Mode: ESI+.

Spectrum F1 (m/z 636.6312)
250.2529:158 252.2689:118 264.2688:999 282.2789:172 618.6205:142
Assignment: ceramide; Cer 18:1;O2/23:0; C41H81NO3; [M+H]+.
Fragment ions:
  618.6205 = C41H80NO2+
  282.2789 = C18H36NO+
  264.2688 = C18H34N+
  252.2689 = C17H34N+
  250.2529 = C17H32N+

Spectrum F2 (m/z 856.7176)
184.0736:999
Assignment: [M+H]+ of PC O-42:2, C50H98NO7P (rule-based lipid annotation).
Fragment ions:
  184.0736 = C5H15NO4P+

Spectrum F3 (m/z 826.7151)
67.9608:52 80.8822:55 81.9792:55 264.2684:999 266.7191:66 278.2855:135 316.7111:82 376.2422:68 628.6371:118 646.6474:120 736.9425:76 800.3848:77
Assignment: hexosylceramide; HexCer 18:1;O2/25:0; C49H95NO8; [M+H]+. Double-bond positions are not determined.
Fragment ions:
  646.6474 = C43H84NO2+
  628.6371 = C43H82NO+
  278.2855 = C19H36N+
  264.2684 = C18H34N+

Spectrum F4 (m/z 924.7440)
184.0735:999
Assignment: Level 3: PC 46:3 | C54H102NO8P | [M+H]+. Only the total of carbons and double bonds is known.
Fragment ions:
  184.0735 = C5H15NO4P+

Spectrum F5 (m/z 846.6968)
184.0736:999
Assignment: PC 40:0, C48H96NO8P, [M+H]+; phosphatidylcholine by its class-specific fragments.
Fragment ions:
  184.0736 = C5H15NO4P+

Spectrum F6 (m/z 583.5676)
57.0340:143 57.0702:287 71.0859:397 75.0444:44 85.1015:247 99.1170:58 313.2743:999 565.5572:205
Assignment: The ion is C37H75O4+. Class: Glycerolipids. (p = 1.00).
Fragment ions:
  565.5572 = C37H73O3+
  313.2743 = C19H37O3+
  99.1170 = C7H15+
  85.1015 = C6H13+
  75.0444 = C3H7O2+
  71.0859 = C5H11+
  57.0702 = C4H9+
  57.0340 = C3H5O+

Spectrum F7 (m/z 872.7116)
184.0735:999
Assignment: Ion C50H99NO8P+, likely [M+H]+ of C50H98NO8P; structure open. Class: Glycerophospholipids. (p = 1.00).
Fragment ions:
  184.0735 = C5H15NO4P+

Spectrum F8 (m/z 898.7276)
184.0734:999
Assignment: Ion C52H101NO8P+, likely [M+H]+ of C52H100NO8P; structure open. Class: Glycerophospholipids. (p = 0.99).
Fragment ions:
  184.0734 = C5H15NO4P+

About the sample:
Species: Homo sapiens
Mass spectrometer: Thermo Q Exactive Orbitrap
Material: prostate cancer cells
Extract: butanol-methanol 1:1
Strain: 22Rv1
Genotype: wild type control
This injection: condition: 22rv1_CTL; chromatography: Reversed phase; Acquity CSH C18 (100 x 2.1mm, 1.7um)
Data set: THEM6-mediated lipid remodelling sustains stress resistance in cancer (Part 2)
